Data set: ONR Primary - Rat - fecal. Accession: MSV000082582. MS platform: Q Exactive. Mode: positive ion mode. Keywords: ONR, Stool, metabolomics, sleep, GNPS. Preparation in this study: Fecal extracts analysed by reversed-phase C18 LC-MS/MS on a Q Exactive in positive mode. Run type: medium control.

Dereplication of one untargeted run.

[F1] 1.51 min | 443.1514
strong (>30%): 443.152 [precursor]
medium (5-30%): 173.021 [C8H6NaO3+] 206.055 [C9H11NaO4+•] 259.078 [C9H16NaO7+]
weak (<5%): 95.010 [C3H4NaO2+] 113.021 [C3H6NaO3+] 185.042 [C6H10NaO5+] 201.810 249.073 [C11H14NaO5+]
ID: C18H28NaO11+; most likely C18H28O11 as [M+Na]+. No structure assigned. (p = 0.92)

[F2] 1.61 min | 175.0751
strong (>30%): 175.075 [precursor]
medium (5-30%): 91.055 [C7H7+ (C4H4O2 lost)] 97.029 [C5H5O2+ (C6H6 lost)] 119.085 [C9H11+ (C2O2 lost)] 129.070 [C10H9+ (CH2O2 lost)] 130.033 131.086 [C10H11+ (CO2 lost)] 147.081 [C10H11O+ (CO lost)] 151.938 157.066 [C11H9O+ (H2O lost)]
ID: Ion formula C11H11O2+; adduct and structure open. (p = 0.99).
Possible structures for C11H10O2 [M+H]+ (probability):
4-benzyl-2H-furan-5-one, O=C1OCC=C1Cc1ccccc1: 0.32
other: 0.68

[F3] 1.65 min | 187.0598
strong (>30%): 88.021 127.039 [C6H7O3+ (C2H4O2 lost)] 155.034 [C7H7O4+ (CH4O lost)]
medium (5-30%): 83.086 131.086 141.054 [C7H9O3+ (CH2O2 lost)] 141.070 159.080 163.940 187.060 [precursor]
ID: Ion formula C8H11O5+; adduct and structure open. This ion alone may not settle the call. (p = 0.90)

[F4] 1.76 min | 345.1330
strong (>30%): 191.070 [C11H11O3+] 313.106 [C18H17O5+ (CH4O lost)] 345.133 [precursor]
medium (5-30%): 131.049 [C9H7O+] 137.060 [C8H9O2+] 211.076 [C14H11O2+] 225.092 [C15H13O2+] 285.112 [C17H17O4+ (C2H4O2 lost)] 295.098 314.114
ID: Ion formula probably C19H21O6+. (p = 0.75)

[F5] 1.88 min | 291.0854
strong (>30%): 123.044 [C7H7O2+] 139.039 [C7H7O3+]
medium (5-30%): 147.044 [C9H7O2+] 165.055 [C9H9O3+] 207.065 [C11H11O4+ (C4H4O2 lost)] 291.086 [precursor]
weak (<5%): 140.042 151.039 [C8H7O3+] 161.060 [C10H9O2+] 179.070 [C10H11O3+]
ID: Putatively epicatechin (C15H14O6, [M+H]+): Oc1cc(O)c2c(c1)OC(c1ccc(O)c(O)c1)C(O)C2 Could also be 3`,4,4`,5,7-Pentahydroxyflavan (Oc1cc(O)c2c(c1)OC(c1ccc(O)c(O)c1)CC2O). Class: Flavonoids.

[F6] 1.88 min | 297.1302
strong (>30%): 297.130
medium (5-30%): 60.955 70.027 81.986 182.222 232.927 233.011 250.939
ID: No annotation.

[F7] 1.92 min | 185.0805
strong (>30%): 125.060 [C7H9O2+ (C2H4O2 lost)] 153.054 [C8H9O3+ (CH4O lost)] 185.081 [precursor]
medium (5-30%): 110.036 154.062 [C8H10O3+•] 170.057
weak (<5%): 84.960 139.039 [C7H7O3+ (C2H6O lost)]
ID: Level 2: 3,4,5-Trimethoxyphenol | C9H12O4 | [M+H]+ | COc1cc(O)cc(OC)c1OC. (Phenols)

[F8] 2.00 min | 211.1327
strong (>30%): 95.049 [C6H7O+] 99.044 [C5H7O2+]
medium (5-30%): 71.049 [C4H7O+] 93.070 [C7H9+] 109.065 [C7H9O+] 135.081 [C9H11O+ (C3H8O2 lost)] 151.039 151.112 [C10H15O+ (C2H4O2 lost)] 169.122 [C10H17O2+ (C2H2O lost)] 193.085
ID: Ion formula C12H19O3+; adduct and structure open. (p = 1.00)

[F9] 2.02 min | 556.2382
strong (>30%): 137.059 [C8H9O2+] 175.076 [C11H11O2+] 187.075 [C12H11O2+] 189.091 [C12H13O2+] 217.086 [C13H13O3+] 311.129 323.128 341.139
medium (5-30%): 291.102 [C19H15O3+] 417.879
ID: COc1cc(C(O)C2COC(c3ccc(OC4OC(CO)C(O)C(O)C4O)c(OC)c3)C2CO)ccc1O or a close isomer (C26H34O12, [M+NH4]+). Likely class: Lignan glycosides. (p = 0.93).
Possible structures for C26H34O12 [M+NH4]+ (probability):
olivil 4-O-glucopyranoside, COc1cc(CC2(O)COC(c3ccc(OC4OC(CO)C(O)C(O)C4O)c(OC)c3)C2CO)ccc1O: 0.08
COc1cc(C(O)C2COC(c3ccc(OC4OC(CO)C(O)C(O)C4O)c(OC)c3)C2CO)ccc1O: 0.08
Olivil 4'-O-glucoside, COc1cc(C2OCC(O)(Cc3ccc(OC4OC(CO)C(O)C(O)C4O)c(OC)c3)C2CO)ccc1O: 0.06
COc1cc2c(cc1O)CC(O)(CO)C(CO)C2c1ccc(OC2OC(CO)C(O)C(O)C2O)c(OC)c1: 0.05
Tanegoside (Not validated), COc1cc(C2OCC(C(OC3OC(CO)C(O)C(O)C3O)c3ccc(O)c(OC)c3)C2CO)ccc1O: 0.04
other: 0.69

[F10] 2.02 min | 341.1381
strong (>30%): 137.060 [C8H9O2+] 187.076 [C12H11O2+] 291.101 [C19H15O3+ (CH6O2 lost)]
medium (5-30%): 189.092 [C12H13O2+] 217.086 [C13H13O3+] 248.084 263.106 [C18H15O2+ (C2H6O3 lost)] 279.101 [C18H15O3+ (C2H6O2 lost)] 311.128 [C19H19O4+ (CH2O lost)] 323.127 [C20H19O4+ (H2O lost)]
ID: Ion formula C20H21O5+; adduct and structure open. (p = 1.00) May be an in-source fragment of F9.

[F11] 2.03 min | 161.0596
strong (>30%): 105.070 [C8H9+ (C2O2 lost)] 133.065 [C9H9O+ (CO lost)]
medium (5-30%): 79.054 [C6H7+ (C4H2O2 lost)] 91.054 [C7H7+ (C3H2O2 lost)] 103.054 [C8H7+ (C2H2O2 lost)] 115.054 [C9H7+ (CH2O2 lost)] 118.041 161.060 [precursor]
weak (<5%): 106.073 134.068
ID: Ion formula C10H9O2+; adduct and structure open. (p = 1.00)

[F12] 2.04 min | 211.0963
strong (>30%): 91.054 [C7H7+] 119.049 [C8H7O+ (C3H8O3 lost)] 149.060 [C9H9O2+ (C2H6O2 lost)] 151.075 [C9H11O2+ (C2H4O2 lost)] 167.070 [C9H11O3+ (C2H4O lost)]
medium (5-30%): 107.049 [C7H7O+] 109.065 [C7H9O+] 121.065 [C8H9O+ (C3H6O3 lost)] 147.044 [C9H7O2+ (C2H8O2 lost)] 211.096 [precursor]
ID: Ion formula C11H15O4+; adduct and structure open. (p = 1.00)

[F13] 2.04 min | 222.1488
strong (>30%): 87.044 [C4H7O2+] 136.112 [C9H14N+ (C4H6O2 lost)] 222.149 [precursor]
medium (5-30%): 58.066 [C3H8N+] 95.050 [C6H7O+] 109.065 [C7H9O+] 149.023 163.039 163.076 [C10H11O2+ (C3H9N lost)] 178.122 [C11H16NO+ (C2H4O lost)]
ID: Ion formula C13H20NO2+; adduct and structure open. (p = 0.99)

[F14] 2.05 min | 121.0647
strong (>30%): 93.070 [C7H9+ (CO lost)] 121.065 [precursor]
medium (5-30%): 53.039 [C4H5+ (C4H4O lost)] 65.039 [C5H5+ (C3H4O lost)] 79.054 [C6H7+ (C2H2O lost)] 84.960 91.054 [C7H7+ (CH2O lost)] 97.008 103.054 [C8H7+ (H2O lost)] 105.070
ID: Ion formula C8H9O+; adduct and structure open. (p = 1.00) Co-elutes with F12, which gives this ion as a fragment: possibly formed in the source.

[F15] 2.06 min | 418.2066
strong (>30%): 161.060 [C10H9O2+] 193.086 [C11H13O3+]
medium (5-30%): 105.070 [C8H9+] 133.065 [C9H9O+] 211.097 [C11H15O4+]
weak (<5%): 85.029 [C4H5O2+] 121.052 162.063 173.009 211.793
ID: C19H32NO9+; most likely C19H28O9 as [M+NH4]+. No structure assigned. Likely class: Organooxygen compounds. (p = 0.99).
Possible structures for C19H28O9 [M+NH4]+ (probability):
CCOCC=Cc1cc(OC)c(OC2OC(CO)C(O)C(O)C2O)c(OC)c1: 0.30
CCOC1C(O)C(CO)OC(Oc2c(OC)cc(C=CCO)cc2OC)C1O: 0.10
other: 0.60

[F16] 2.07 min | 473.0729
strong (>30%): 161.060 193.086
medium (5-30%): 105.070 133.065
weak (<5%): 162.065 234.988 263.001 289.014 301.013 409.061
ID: Unassigned.

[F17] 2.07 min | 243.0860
strong (>30%): 95.049 [C6H7O+] 151.039 [C8H7O3+ (C3H8O3 lost)] 165.055 [C9H9O3+ (C2H6O3 lost)]
medium (5-30%): 123.044 [C7H7O2+] 125.023 [C6H5O3+] 166.058 193.050 [C10H9O4+ (CH6O2 lost)]
weak (<5%): 152.043 169.050 211.060 [C10H11O5+ (CH4O lost)]
ID: C11H15O6+; most likely C11H14O6 as [M+H]+. No structure assigned. Likely class: Prenol lipids. (p = 0.97).
Possible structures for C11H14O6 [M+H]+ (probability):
Elenolic acid, COC(=O)C1=COC(C)C(C=O)C1CC(=O)O: 0.12
CC=C1C(O)OC=C(C(=O)OC)C1CC(=O)O (in silico): 0.04
other: 0.84

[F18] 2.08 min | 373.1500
strong (>30%): 133.065 [C9H9O+] 161.060 [C10H9O2+]
medium (5-30%): 85.029 [C4H5O2+] 105.070 [C8H9+] 116.926 149.059 [C9H9O2+] 193.086 [C11H13O3+] 211.096 [C11H15O4+] 237.877 287.922
ID: C17H24O9, [M+H]+: Syringin or an isomer (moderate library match). COc1cc(C=CCO)cc(OC)c1OC1OC(CO)C(O)C(O)C1O. Belongs to Organic oxygen compounds > Organooxygen compounds.

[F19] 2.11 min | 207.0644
strong (>30%): 147.044 [C9H7O2+ (C2H4O2 lost)] 147.081 161.060 [C10H9O2+ (CH2O2 lost)] 165.054 [C9H9O3+ (C2H2O lost)] 207.064 [precursor]
medium (5-30%): 84.960 119.086 [C9H11+ (C2O4 lost)] 149.096 161.096 189.091
ID: Ion formula C11H11O4+; adduct and structure open. (p = 0.97)

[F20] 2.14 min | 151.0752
strong (>30%): 123.080 [C8H11O+ (CO lost)]
medium (5-30%): 67.055 [C5H7+ (C4H4O2 lost)] 79.054 [C6H7+ (C3H4O2 lost)] 95.049 [C6H7O+ (C3H4O lost)] 95.086 [C7H11+ (C2O2 lost)] 105.070 [C8H9+ (CH2O2 lost)] 124.084 133.065 [C9H9O+ (H2O lost)] 151.075 [precursor]
weak (<5%): 107.049 [C7H7O+ (C2H4O lost)]
ID: Ion formula C9H11O2+; adduct and structure open. Possibly formed in the source. (p = 1.00)

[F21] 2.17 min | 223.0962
strong (>30%): 145.065 [C10H9O+ (C2H6O3 lost)] 163.076 [C10H11O2+ (C2H4O2 lost)] 169.065 [C12H9O+ (3 H2O lost)] 177.091 [C11H13O2+ (CH2O2 lost)] 187.075 [C12H11O2+ (2 H2O lost)] 205.086 [C12H13O3+ (H2O lost)] 223.096 [precursor]
medium (5-30%): 95.049 [C6H7O+] 149.023 [C8H5O3+ (C4H10O lost)] 159.081 [C11H11O+ (CH2O2 + H2O lost)]
ID: C12H15O4+; most likely C12H14O4 as [M+H]+. No structure assigned. (p = 0.88)

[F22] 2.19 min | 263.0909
strong (>30%): 81.034 [C5H5O+] 263.091 [precursor]
medium (5-30%): 131.085 [C10H11+] 159.081 [C11H11O+] 181.085 [C10H13O3+ (C4H2O2 lost)] 187.075 [C12H11O2+ (C2H4O3 lost)] 204.078 [C12H12O3+•] 220.072 [C12H12O4+•] 235.096 [C13H15O4+ (CO lost)] 248.068 [C13H12O5+•]
ID: Ion formula C14H15O5+; adduct and structure open. (p = 0.99)

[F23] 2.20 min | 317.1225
strong (>30%): 167.070 [C9H11O3+] 185.081 [C9H13O4+] 194.057 [C10H10O4+•] 197.081 [C10H13O4+] 209.081 [C11H13O4+] 263.091 [C14H15O5+ (3 H2O lost)]
medium (5-30%): 170.057 [C8H10O4+•] 178.062 [C10H10O3+•] 182.057 [C9H10O4+•] 227.091 [C11H15O5+ (C3H6O3 lost)]
ID: C14H21O8+; most likely C14H20O8 as [M+H]+. No structure assigned. (p = 0.97)

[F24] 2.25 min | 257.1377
strong (>30%): 133.065 [C9H9O+] 137.060 [C8H9O2+] 165.091 [C10H13O2+ (C3H8O3 lost)]
medium (5-30%): 57.034 [C3H5O+] 105.070 [C8H9+] 183.102 [C10H15O3+ (C3H6O2 lost)] 257.135 [precursor]
weak (<5%): 134.068 163.076 [C10H11O2+ (C3H10O3 lost)] 175.076
ID: Ion formula C13H21O5+; adduct and structure open. Likely class: Phenol ethers. (p = 1.00)

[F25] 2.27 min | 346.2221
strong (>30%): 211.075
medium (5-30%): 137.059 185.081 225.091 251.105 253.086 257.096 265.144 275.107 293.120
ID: Not annotated.

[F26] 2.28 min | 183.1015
strong (>30%): 133.065 [C9H9O+ (CH6O2 lost)] 137.060 [C8H9O2+ (C2H6O lost)]
medium (5-30%): 72.937 95.049 [C6H7O+ (C4H8O2 lost)] 97.065 [C6H9O+ (C4H6O2 lost)] 99.044 [C5H7O2+ (C5H8O lost)] 105.070 [C8H9+ (C2H6O3 lost)] 113.964 123.044 [C7H7O2+ (C3H8O lost)] 183.102 [precursor]
ID: Ion formula C10H15O3+; adduct and structure open. Likely class: Phenols. (p = 1.00)

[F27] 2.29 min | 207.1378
strong (>30%): 85.029 [C4H5O2+] 123.117 [C9H15+ (C4H4O2 lost)] 207.138 [precursor]
medium (5-30%): 81.070 [C6H9+] 109.101 [C8H13+ (C5H6O2 lost)] 121.101 [C9H13+ (C4H6O2 lost)] 125.060 [C7H9O2+ (C6H10 lost)] 147.117 [C11H15+ (C2H4O2 lost)] 149.096 [C10H13O+ (C3H6O lost)] 189.127 [C13H17O+ (H2O lost)]
ID: Ion formula C13H19O2+; adduct and structure open. (p = 0.99)

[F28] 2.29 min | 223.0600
strong (>30%): 149.023 [C8H5O3+ (C3H6O2 lost)]
medium (5-30%): 107.049 [C7H7O+] 111.044 [C6H7O2+] 121.028 [C7H5O2+] 135.044 [C8H7O2+ (C3H4O3 lost)] 153.055 [C8H9O3+ (C3H2O2 lost)] 163.039 [C9H7O3+ (C2H4O2 lost)] 167.034 [C8H7O4+ (C3H4O lost)] 181.049 [C9H9O4+ (C2H2O lost)] 191.034 [C10H7O4+ (CH4O lost)]
ID: Ion formula C11H11O5+; adduct and structure open. (p = 1.00)

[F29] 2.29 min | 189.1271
strong (>30%): 171.117 [C13H15+ (H2O lost)] 189.127 [precursor]
medium (5-30%): 119.086 [C9H11+ (C4H6O lost)] 145.101 [C11H13+ (C2H4O lost)] 147.080 [C10H11O+ (C3H6 lost)] 147.117 [C11H15+ (C2H2O lost)] 156.093 [C12H12+•] 159.117 [C12H15+ (CH2O lost)] 161.096 [C11H13O+ (C2H4 lost)] 174.104 [C12H14O+•]
ID: Ion formula C13H17O+; adduct and structure open. (p = 1.00)

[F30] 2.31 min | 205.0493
strong (>30%): 135.044 [C8H7O2+ (C3H2O2 lost)] 145.028 [C9H5O2+ (C2H4O2 lost)] 149.060 [C9H9O2+ (C2O2 lost)] 173.023 177.055 [C10H9O3+ (CO lost)]
medium (5-30%): 79.054 105.070 [C8H9+ (C3O4 lost)] 121.065 [C8H9O+ (C3O3 lost)] 136.047 205.050 [precursor]
ID: Ion formula C11H9O4+; adduct and structure open. (p = 0.99)

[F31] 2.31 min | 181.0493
strong (>30%): 121.028 [C7H5O2+ (C2H4O2 lost)] 153.055 [C8H9O3+ (CO lost)] 181.049 [precursor]
medium (5-30%): 65.039 [C5H5+] 93.033 [C6H5O+ (C3H4O3 lost)] 97.065 [C6H9O+ (C3O3 lost)] 149.023 [C8H5O3+ (CH4O lost)] 167.034 [C8H7O4+ (CH2 lost)]
weak (<5%): 79.054 [C6H7+] 139.039 [C7H7O3+ (C2H2O lost)]
ID: Ion formula C9H9O4+; adduct and structure open. (p = 1.00)

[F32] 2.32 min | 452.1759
strong (>30%): 181.049 [C9H9O4+]
medium (5-30%): 111.045 [C6H7O2+] 149.024 [C8H5O3+] 153.055 [C8H9O3+] 191.034 [C10H7O4+] 205.050 [C11H9O4+] 223.060 [C11H11O5+] 255.087 [C12H15O6+]
weak (<5%): 177.057 182.053
ID: C18H30NO12+; most likely C18H26O12 as [M+NH4]+. No structure assigned. Likely class: Prenol lipids. (p = 1.00).
Possible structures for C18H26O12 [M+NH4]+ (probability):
COC(=O)CC1C(C(=O)OC)=COC(OC2OC(CO)C(O)C(O)C2O)C1=CCO: 0.35
other: 0.65

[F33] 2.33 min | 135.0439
strong (>30%): 55.018 [C3H3O+ (C5H4O lost)] 79.054 [C6H7+ (C2O2 lost)] 107.049 [C7H7O+ (CO lost)] 107.086 135.044 [precursor]
medium (5-30%): 91.054 [C7H7+ (CO2 lost)] 93.070 105.070 117.070 120.021 [C7H4O2+•]
ID: Ion formula C8H7O2+; adduct and structure open. (p = 1.00) Possibly an in-source product of F30.

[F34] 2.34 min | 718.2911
strong (>30%): 131.049 [C9H7O+] 161.060 [C10H9O2+] 163.075 [C10H11O2+]
medium (5-30%): 133.065 [C9H9O+] 137.060 [C8H9O2+] 147.044 [C9H7O2+] 151.076 [C9H11O2+] 175.076 [C11H11O2+] 179.070 [C10H11O3+] 311.129 [C19H19O4+]
ID: C32H48NO17+; most likely C32H44O17 as [M+NH4]+. No structure assigned. (p = 1.00).
Possible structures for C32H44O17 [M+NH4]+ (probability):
COc1cc(C=CCOC2OC(CO)C(O)C(O)C2O)ccc1OC(CO)C(O)c1ccc(OC2OC(CO)C(O)C(O)C2O)c(OC)c1: 0.14
COc1cc(C=CCO)ccc1OC(CO)C(OC1OC(CO)C(O)C(O)C1O)c1ccc(OC2OC(CO)C(O)C(O)C2O)c(OC)c1 (in silico): 0.03
other: 0.83

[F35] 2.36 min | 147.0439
strong (>30%): 91.054 [C7H7+ (C2O2 lost)] 119.049 [C8H7O+ (CO lost)] 147.044 [precursor]
medium (5-30%): 71.049 85.028 119.085 123.965 128.951
weak (<5%): 105.070 120.053
ID: Ion formula C9H7O2+; adduct and structure open. Possibly formed in the source. (p = 0.98)

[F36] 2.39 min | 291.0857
strong (>30%): 123.044 [C7H7O2+] 139.039 [C7H7O3+]
medium (5-30%): 147.044 [C9H7O2+] 165.054 [C9H9O3+] 207.065 [C11H11O4+ (C4H4O2 lost)] 291.088 [precursor]
weak (<5%): 161.059 [C10H9O2+] 163.039 [C9H7O3+] 179.071 [C10H11O3+] 189.056
ID: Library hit: epicatechin; C15H14O6; [M+H]+; Oc1cc(O)c2c(c1)OC(c1ccc(O)c(O)c1)C(O)C2. Ambiguous: 3`,4,4`,5,7-Pentahydroxyflavan (Oc1cc(O)c2c(c1)OC(c1ccc(O)c(O)c1)CC2O) fits too. Compound class: Phenylpropanoids and polyketides / Flavonoids.

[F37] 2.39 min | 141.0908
strong (>30%): 81.070 [C6H9+ (C2H4O2 lost)] 95.086 [C7H11+ (CH2O2 lost)] 123.080 [C8H11O+ (H2O lost)]
medium (5-30%): 72.937 74.097 79.054 [C6H7+ (C2H6O2 lost)] 105.070 [C8H9+ (2 H2O lost)] 113.964 118.968 141.091 [precursor]
ID: Ion formula C8H13O2+; adduct and structure open. (p = 1.00)

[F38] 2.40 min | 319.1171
strong (>30%): 151.039 [C8H7O3+] 177.055 [C10H9O3+]
medium (5-30%): 149.060 [C9H9O2+] 273.112 [C16H17O4+ (CH2O2 lost)]
weak (<5%): 137.060 139.039 213.091 [C14H13O2+] 241.085 301.107 319.115 [precursor]
ID: C17H19O6+; most likely C17H18O6 as [M+H]+. No structure assigned. (p = 0.99).
Possible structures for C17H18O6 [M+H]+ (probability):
COc1cc(C(=O)C(CO)c2ccc(O)c(OC)c2)ccc1O: 0.24
Erone, COc1cc(C(=O)C(CO)Oc2ccccc2OC)ccc1O: 0.18
COc1ccc(C(=O)C(O)Cc2ccc(O)c(OC)c2)c(O)c1: 0.07
COc1ccc(O)c(C(=O)C(CO)c2ccc(OC)c(O)c2)c1: 0.04
other: 0.47
